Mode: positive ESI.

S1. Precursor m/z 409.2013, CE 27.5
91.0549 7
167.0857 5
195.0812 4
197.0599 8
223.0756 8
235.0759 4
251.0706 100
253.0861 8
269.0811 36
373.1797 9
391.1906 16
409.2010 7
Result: Ion formula C25H29O5+; adduct and structure open.
Annotated peaks: 409.2010: C25H29O5+ precursor; 391.1906: C25H27O4+; 373.1797: C25H25O3+; 269.0811: C16H13O4+; 253.0861: C16H13O3+; 251.0706: C16H11O3+; 235.0759: C16H11O2+; 223.0756: C15H11O2+; 197.0599: C13H9O2+; 195.0812: C14H11O+; 167.0857: C13H11+; 91.0549: C7H7+

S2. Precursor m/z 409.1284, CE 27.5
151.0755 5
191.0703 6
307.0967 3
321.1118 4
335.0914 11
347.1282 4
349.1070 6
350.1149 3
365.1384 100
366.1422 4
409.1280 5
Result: C23H21O7+; most likely C23H20O7 as [M+H]+. No structure assigned.
Annotated peaks: 409.1280: C23H21O7+ precursor; 365.1384: C22H21O5+; 349.1070: C21H17O5+; 335.0914: C20H15O5+; 191.0703: C11H11O3+; 151.0755: C9H11O2+

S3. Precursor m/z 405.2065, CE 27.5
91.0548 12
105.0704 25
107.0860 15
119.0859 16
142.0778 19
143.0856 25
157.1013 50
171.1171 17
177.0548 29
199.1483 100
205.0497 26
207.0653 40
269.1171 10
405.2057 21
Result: Ion formula probably C26H29O4+.
Annotated peaks: 405.2057: C26H29O4+ precursor; 269.1171: C17H17O3+; 207.0653: C11H11O4+; 205.0497: C11H9O4+; 199.1483: C15H19+; 177.0548: C10H9O3+; 171.1171: C13H15+; 157.1013: C12H13+; 143.0856: C11H11+; 142.0778: C11H10+•; 119.0859: C9H11+; 107.0860: C8H11+; 105.0704: C8H9+; 91.0548: C7H7+

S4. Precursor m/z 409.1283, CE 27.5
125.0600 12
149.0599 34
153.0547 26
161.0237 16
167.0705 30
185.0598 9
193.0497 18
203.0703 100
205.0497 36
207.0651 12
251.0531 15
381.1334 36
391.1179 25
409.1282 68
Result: Ion formula C23H21O7+; adduct and structure open.
Annotated peaks: 409.1282: C23H21O7+ precursor; 391.1179: C23H19O6+; 381.1334: C22H21O6+; 207.0651: C11H11O4+; 205.0497: C11H9O4+; 203.0703: C12H11O3+; 193.0497: C10H9O4+; 185.0598: C12H9O2+; 167.0705: C9H11O3+; 161.0237: C9H5O3+; 153.0547: C8H9O3+; 149.0599: C9H9O2+; 125.0600: C7H9O2+

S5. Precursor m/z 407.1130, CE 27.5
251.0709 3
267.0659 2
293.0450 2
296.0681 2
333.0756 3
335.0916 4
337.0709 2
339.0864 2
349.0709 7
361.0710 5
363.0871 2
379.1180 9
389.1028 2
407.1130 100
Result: Ion formula C23H19O7+; adduct and structure open. Class: Isoflavonoids.
Annotated peaks: 407.1130: C23H19O7+ precursor; 389.1028: C23H17O6+; 379.1180: C22H19O6+; 363.0871: C21H15O6+; 361.0710: C21H13O6+; 349.0709: C20H13O6+; 339.0864: C19H15O6+; 337.0709: C19H13O6+; 335.0916: C20H15O5+; 333.0756: C20H13O5+; 296.0681: C17H12O5+•; 293.0450: C17H9O5+; 267.0659: C16H11O4+; 251.0709: C16H11O3+

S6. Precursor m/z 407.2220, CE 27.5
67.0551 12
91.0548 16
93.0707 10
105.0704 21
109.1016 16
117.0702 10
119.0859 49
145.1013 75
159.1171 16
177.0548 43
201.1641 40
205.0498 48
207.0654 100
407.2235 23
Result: Ion formula probably C26H31O4+.
Annotated peaks: 407.2235: C26H31O4+ precursor; 207.0654: C11H11O4+; 205.0498: C11H9O4+; 201.1641: C15H21+; 177.0548: C10H9O3+; 159.1171: C12H15+; 145.1013: C11H13+; 119.0859: C9H11+; 117.0702: C9H9+; 109.1016: C8H13+; 105.0704: C8H9+; 93.0707: C7H9+; 91.0548: C7H7+; 67.0551: C5H7+

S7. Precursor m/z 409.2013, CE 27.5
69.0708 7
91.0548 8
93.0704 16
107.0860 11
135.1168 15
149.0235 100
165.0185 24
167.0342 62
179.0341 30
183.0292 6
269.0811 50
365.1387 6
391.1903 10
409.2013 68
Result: Ion formula C25H29O5+; adduct and structure open.
Annotated peaks: 409.2013: C25H29O5+ precursor; 391.1903: C25H27O4+; 365.1387: C22H21O5+; 269.0811: C16H13O4+; 183.0292: C8H7O5+; 179.0341: C9H7O4+; 167.0342: C8H7O4+; 165.0185: C8H5O4+; 149.0235: C8H5O3+; 135.1168: C10H15+; 107.0860: C8H11+; 93.0704: C7H9+; 91.0548: C7H7+; 69.0708: C5H9+

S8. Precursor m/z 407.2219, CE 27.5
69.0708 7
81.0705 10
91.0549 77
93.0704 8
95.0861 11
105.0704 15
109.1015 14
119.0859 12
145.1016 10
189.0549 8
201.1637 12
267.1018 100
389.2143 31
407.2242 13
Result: Ion formula C26H31O4+; adduct and structure open. Class: Stilbenes.
Annotated peaks: 407.2242: C26H31O4+ precursor; 267.1018: C17H15O3+; 201.1637: C15H21+; 189.0549: C11H9O3+; 145.1016: C11H13+; 119.0859: C9H11+; 109.1015: C8H13+; 105.0704: C8H9+; 95.0861: C7H11+; 93.0704: C7H9+; 91.0549: C7H7+; 81.0705: C6H9+; 69.0708: C5H9+

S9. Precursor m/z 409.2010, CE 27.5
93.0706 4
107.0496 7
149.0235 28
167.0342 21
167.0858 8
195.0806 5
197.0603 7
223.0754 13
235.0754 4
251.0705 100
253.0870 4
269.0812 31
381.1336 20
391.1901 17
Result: Precursor ion composition C25H29O5+; no structure assigned.
Annotated peaks: 391.1901: C25H27O4+; 269.0812: C16H13O4+; 253.0870: C16H13O3+; 251.0705: C16H11O3+; 223.0754: C15H11O2+; 197.0603: C13H9O2+; 195.0806: C14H11O+; 167.0858: C13H11+; 167.0342: C8H7O4+; 149.0235: C8H5O3+; 107.0496: C7H7O+

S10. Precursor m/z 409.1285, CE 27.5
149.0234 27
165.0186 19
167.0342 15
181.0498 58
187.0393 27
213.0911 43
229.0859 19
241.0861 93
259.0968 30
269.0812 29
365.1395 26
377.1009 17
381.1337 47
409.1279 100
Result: Ion formula C23H21O7+; adduct and structure open.
Annotated peaks: 409.1279: C23H21O7+ precursor; 381.1337: C22H21O6+; 365.1395: C22H21O5+; 269.0812: C16H13O4+; 259.0968: C15H15O4+; 241.0861: C15H13O3+; 229.0859: C14H13O3+; 213.0911: C14H13O2+; 187.0393: C11H7O3+; 181.0498: C9H9O4+; 167.0342: C8H7O4+; 165.0186: C8H5O4+; 149.0234: C8H5O3+

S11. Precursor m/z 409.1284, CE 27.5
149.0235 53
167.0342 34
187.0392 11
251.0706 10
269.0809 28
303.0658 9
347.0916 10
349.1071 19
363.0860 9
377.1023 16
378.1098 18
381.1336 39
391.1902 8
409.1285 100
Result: Ion formula C23H21O7+; adduct and structure open.
Annotated peaks: 409.1285: C23H21O7+ precursor; 381.1336: C22H21O6+; 378.1098: C22H18O6+•; 377.1023: C22H17O6+; 363.0860: C21H15O6+; 349.1071: C21H17O5+; 347.0916: C21H15O5+; 303.0658: C19H11O4+; 269.0809: C16H13O4+; 251.0706: C16H11O3+; 187.0392: C11H7O3+; 167.0342: C8H7O4+; 149.0235: C8H5O3+

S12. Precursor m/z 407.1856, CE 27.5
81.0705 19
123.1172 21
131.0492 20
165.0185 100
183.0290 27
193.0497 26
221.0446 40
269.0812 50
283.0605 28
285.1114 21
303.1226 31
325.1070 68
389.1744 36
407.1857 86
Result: Ion formula C25H27O5+; adduct and structure open.
Annotated peaks: 407.1857: C25H27O5+ precursor; 389.1744: C25H25O4+; 325.1070: C19H17O5+; 303.1226: C17H19O5+; 283.0605: C16H11O5+; 269.0812: C16H13O4+; 221.0446: C11H9O5+; 193.0497: C10H9O4+; 183.0290: C8H7O5+; 165.0185: C8H5O4+; 131.0492: C9H7O+; 123.1172: C9H15+; 81.0705: C6H9+

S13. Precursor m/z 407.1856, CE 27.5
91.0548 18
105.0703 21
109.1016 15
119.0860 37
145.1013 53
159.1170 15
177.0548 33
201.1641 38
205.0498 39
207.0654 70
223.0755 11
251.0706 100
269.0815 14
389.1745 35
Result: Ion formula probably C25H27O5+.
Annotated peaks: 389.1745: C25H25O4+; 269.0815: C16H13O4+; 251.0706: C16H11O3+; 223.0755: C15H11O2+; 207.0654: C11H11O4+; 205.0498: C11H9O4+; 201.1641: C15H21+; 177.0548: C10H9O3+; 159.1170: C12H15+; 145.1013: C11H13+; 119.0860: C9H11+; 109.1016: C8H13+; 105.0703: C8H9+; 91.0548: C7H7+

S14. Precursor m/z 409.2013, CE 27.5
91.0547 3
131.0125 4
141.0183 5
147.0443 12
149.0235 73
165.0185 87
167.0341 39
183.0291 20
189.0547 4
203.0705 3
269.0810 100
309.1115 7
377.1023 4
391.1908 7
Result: Ion formula C25H29O5+; adduct and structure open.
Annotated peaks: 391.1908: C25H27O4+; 269.0810: C16H13O4+; 189.0547: C11H9O3+; 183.0291: C8H7O5+; 167.0341: C8H7O4+; 165.0185: C8H5O4+; 149.0235: C8H5O3+; 147.0443: C9H7O2+; 141.0183: C6H5O4+

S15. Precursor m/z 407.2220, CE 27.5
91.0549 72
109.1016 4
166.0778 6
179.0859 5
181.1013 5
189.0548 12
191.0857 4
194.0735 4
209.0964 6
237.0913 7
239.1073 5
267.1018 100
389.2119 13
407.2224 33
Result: Ion formula C26H31O4+; adduct and structure open. Class: Stilbenes.
Annotated peaks: 407.2224: C26H31O4+ precursor; 389.2119: C26H29O3+; 267.1018: C17H15O3+; 239.1073: C16H15O2+; 237.0913: C16H13O2+; 209.0964: C15H13O+; 191.0857: C15H11+; 189.0548: C11H9O3+; 181.1013: C14H13+; 179.0859: C14H11+; 91.0549: C7H7+

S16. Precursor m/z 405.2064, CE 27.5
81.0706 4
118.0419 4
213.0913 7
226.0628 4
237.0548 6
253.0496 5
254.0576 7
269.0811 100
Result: Ion formula probably C26H29O4+.
Annotated peaks: 269.0811: C16H13O4+; 253.0496: C15H9O4+; 237.0548: C15H9O3+; 213.0913: C14H13O2+; 81.0706: C6H9+

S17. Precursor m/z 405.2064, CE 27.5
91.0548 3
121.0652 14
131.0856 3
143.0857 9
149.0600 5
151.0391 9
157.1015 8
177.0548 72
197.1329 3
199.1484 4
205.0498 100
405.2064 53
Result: Ion formula probably C26H29O4+.
Annotated peaks: 405.2064: C26H29O4+ precursor; 205.0498: C11H9O4+; 177.0548: C10H9O3+; 157.1015: C12H13+; 151.0391: C8H7O3+; 149.0600: C9H9O2+; 143.0857: C11H11+; 121.0652: C8H9O+

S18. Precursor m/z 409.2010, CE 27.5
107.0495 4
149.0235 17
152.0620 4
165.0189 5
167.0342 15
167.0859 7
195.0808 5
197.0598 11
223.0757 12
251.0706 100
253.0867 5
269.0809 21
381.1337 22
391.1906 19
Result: Ion formula C25H29O5+; adduct and structure open.
Annotated peaks: 391.1906: C25H27O4+; 269.0809: C16H13O4+; 253.0867: C16H13O3+; 251.0706: C16H11O3+; 223.0757: C15H11O2+; 197.0598: C13H9O2+; 195.0808: C14H11O+; 167.0859: C13H11+; 167.0342: C8H7O4+; 165.0189: C8H5O4+; 149.0235: C8H5O3+; 107.0495: C7H7O+

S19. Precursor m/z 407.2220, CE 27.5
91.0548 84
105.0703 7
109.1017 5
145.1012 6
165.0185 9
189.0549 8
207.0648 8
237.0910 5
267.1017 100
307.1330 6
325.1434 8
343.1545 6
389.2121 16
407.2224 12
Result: Ion formula C26H31O4+; adduct and structure open. Class: Stilbenes.
Annotated peaks: 407.2224: C26H31O4+ precursor; 389.2121: C26H29O3+; 325.1434: C20H21O4+; 307.1330: C20H19O3+; 267.1017: C17H15O3+; 237.0910: C16H13O2+; 207.0648: C11H11O4+; 189.0549: C11H9O3+; 165.0185: C8H5O4+; 145.1012: C11H13+; 109.1017: C8H13+; 105.0703: C8H9+; 91.0548: C7H7+

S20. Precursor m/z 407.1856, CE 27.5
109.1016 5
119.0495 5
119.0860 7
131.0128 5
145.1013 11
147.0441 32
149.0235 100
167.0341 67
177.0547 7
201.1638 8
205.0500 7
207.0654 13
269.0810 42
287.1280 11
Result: Ion formula C25H27O5+; adduct and structure open.
Annotated peaks: 287.1280: C17H19O4+; 269.0810: C16H13O4+; 207.0654: C11H11O4+; 205.0500: C11H9O4+; 201.1638: C15H21+; 177.0547: C10H9O3+; 167.0341: C8H7O4+; 149.0235: C8H5O3+; 147.0441: C9H7O2+; 145.1013: C11H13+; 119.0860: C9H11+; 119.0495: C8H7O+; 109.1016: C8H13+

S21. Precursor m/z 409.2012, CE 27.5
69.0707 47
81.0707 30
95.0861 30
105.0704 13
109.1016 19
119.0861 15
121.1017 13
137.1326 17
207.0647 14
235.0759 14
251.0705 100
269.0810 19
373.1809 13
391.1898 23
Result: Ion formula C25H29O5+; adduct and structure open.
Annotated peaks: 391.1898: C25H27O4+; 373.1809: C25H25O3+; 269.0810: C16H13O4+; 251.0705: C16H11O3+; 235.0759: C16H11O2+; 207.0647: C11H11O4+; 137.1326: C10H17+; 121.1017: C9H13+; 119.0861: C9H11+; 109.1016: C8H13+; 105.0704: C8H9+; 95.0861: C7H11+; 81.0707: C6H9+; 69.0707: C5H9+

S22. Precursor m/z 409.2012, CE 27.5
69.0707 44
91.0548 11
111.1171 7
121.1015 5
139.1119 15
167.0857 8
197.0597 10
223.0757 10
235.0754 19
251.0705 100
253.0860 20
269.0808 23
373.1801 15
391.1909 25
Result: Ion formula C25H29O5+; adduct and structure open. Class: Stilbenes.
Annotated peaks: 391.1909: C25H27O4+; 373.1801: C25H25O3+; 269.0808: C16H13O4+; 253.0860: C16H13O3+; 251.0705: C16H11O3+; 235.0754: C16H11O2+; 223.0757: C15H11O2+; 197.0597: C13H9O2+; 167.0857: C13H11+; 139.1119: C9H15O+; 121.1015: C9H13+; 111.1171: C8H15+; 91.0548: C7H7+; 69.0707: C5H9+

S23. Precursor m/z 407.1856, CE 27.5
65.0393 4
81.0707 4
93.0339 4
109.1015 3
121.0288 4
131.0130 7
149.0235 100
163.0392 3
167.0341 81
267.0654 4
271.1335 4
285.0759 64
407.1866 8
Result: C25H27O5+; most likely C25H26O5 as [M+H]+. No structure assigned.
Annotated peaks: 407.1866: C25H27O5+ precursor; 285.0759: C16H13O5+; 271.1335: C17H19O3+; 267.0654: C16H11O4+; 167.0341: C8H7O4+; 149.0235: C8H5O3+; 65.0393: C5H5+

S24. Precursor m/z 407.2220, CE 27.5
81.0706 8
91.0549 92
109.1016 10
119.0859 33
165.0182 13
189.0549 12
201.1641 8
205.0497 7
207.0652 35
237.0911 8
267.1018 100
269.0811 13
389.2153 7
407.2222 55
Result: Ion formula C26H31O4+; adduct and structure open.
Annotated peaks: 407.2222: C26H31O4+ precursor; 269.0811: C16H13O4+; 267.1018: C17H15O3+; 237.0911: C16H13O2+; 207.0652: C11H11O4+; 205.0497: C11H9O4+; 201.1641: C15H21+; 189.0549: C11H9O3+; 165.0182: C8H5O4+; 119.0859: C9H11+; 109.1016: C8H13+; 91.0549: C7H7+; 81.0706: C6H9+

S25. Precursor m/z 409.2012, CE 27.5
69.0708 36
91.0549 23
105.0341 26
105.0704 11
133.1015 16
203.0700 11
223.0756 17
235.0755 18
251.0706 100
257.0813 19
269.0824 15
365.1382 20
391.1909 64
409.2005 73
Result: Ion formula C25H29O5+; adduct and structure open.
Annotated peaks: 409.2005: C25H29O5+ precursor; 391.1909: C25H27O4+; 365.1382: C22H21O5+; 257.0813: C15H13O4+; 251.0706: C16H11O3+; 235.0755: C16H11O2+; 223.0756: C15H11O2+; 203.0700: C12H11O3+; 133.1015: C10H13+; 105.0704: C8H9+; 105.0341: C7H5O+; 91.0549: C7H7+; 69.0708: C5H9+

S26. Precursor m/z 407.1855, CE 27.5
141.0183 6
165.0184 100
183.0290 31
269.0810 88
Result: C25H27O5+; most likely C25H26O5 as [M+H]+. No structure assigned. Class: Flavonoids.
Annotated peaks: 269.0810: C16H13O4+; 183.0290: C8H7O5+; 165.0184: C8H5O4+; 141.0183: C6H5O4+

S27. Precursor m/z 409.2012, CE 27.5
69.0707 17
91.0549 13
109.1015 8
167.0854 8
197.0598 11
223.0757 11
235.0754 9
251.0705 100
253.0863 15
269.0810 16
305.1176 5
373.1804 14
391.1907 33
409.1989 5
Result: Ion formula C25H29O5+; adduct and structure open.
Annotated peaks: 409.1989: C25H29O5+ precursor; 391.1907: C25H27O4+; 373.1804: C25H25O3+; 305.1176: C20H17O3+; 269.0810: C16H13O4+; 253.0863: C16H13O3+; 251.0705: C16H11O3+; 235.0754: C16H11O2+; 223.0757: C15H11O2+; 197.0598: C13H9O2+; 167.0854: C13H11+; 109.1015: C8H13+; 91.0549: C7H7+; 69.0707: C5H9+

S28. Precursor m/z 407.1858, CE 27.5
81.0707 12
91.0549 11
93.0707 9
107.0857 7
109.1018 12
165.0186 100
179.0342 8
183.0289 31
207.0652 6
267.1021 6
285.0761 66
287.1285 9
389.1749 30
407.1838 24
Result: Ion formula C25H27O5+; adduct and structure open.
Annotated peaks: 407.1838: C25H27O5+ precursor; 389.1749: C25H25O4+; 287.1285: C17H19O4+; 285.0761: C16H13O5+; 267.1021: C17H15O3+; 207.0652: C11H11O4+; 183.0289: C8H7O5+; 179.0342: C9H7O4+; 165.0186: C8H5O4+; 109.1018: C8H13+; 107.0857: C8H11+; 93.0707: C7H9+; 91.0549: C7H7+; 81.0707: C6H9+

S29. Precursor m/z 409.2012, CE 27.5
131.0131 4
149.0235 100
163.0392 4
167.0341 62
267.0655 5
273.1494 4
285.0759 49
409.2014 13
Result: C25H29O5+; most likely C25H28O5 as [M+H]+. No structure assigned.
Annotated peaks: 409.2014: C25H29O5+ precursor; 285.0759: C16H13O5+; 267.0655: C16H11O4+; 167.0341: C8H7O4+; 163.0392: C9H7O3+; 149.0235: C8H5O3+

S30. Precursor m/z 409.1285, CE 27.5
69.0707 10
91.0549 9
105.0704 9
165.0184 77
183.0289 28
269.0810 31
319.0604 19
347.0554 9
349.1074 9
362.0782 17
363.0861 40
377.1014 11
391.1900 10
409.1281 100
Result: C23H21O7+; most likely C23H20O7 as [M+H]+. No structure assigned.
Annotated peaks: 409.1281: C23H21O7+ precursor; 377.1014: C22H17O6+; 363.0861: C21H15O6+; 362.0782: C21H14O6+•; 349.1074: C21H17O5+; 347.0554: C20H11O6+; 319.0604: C19H11O5+; 269.0810: C16H13O4+; 183.0289: C8H7O5+; 165.0184: C8H5O4+; 105.0704: C8H9+; 91.0549: C7H7+; 69.0707: C5H9+

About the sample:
Species named by the depositors: Amorpha fruticosa
Instrument: Q Exactive
Project: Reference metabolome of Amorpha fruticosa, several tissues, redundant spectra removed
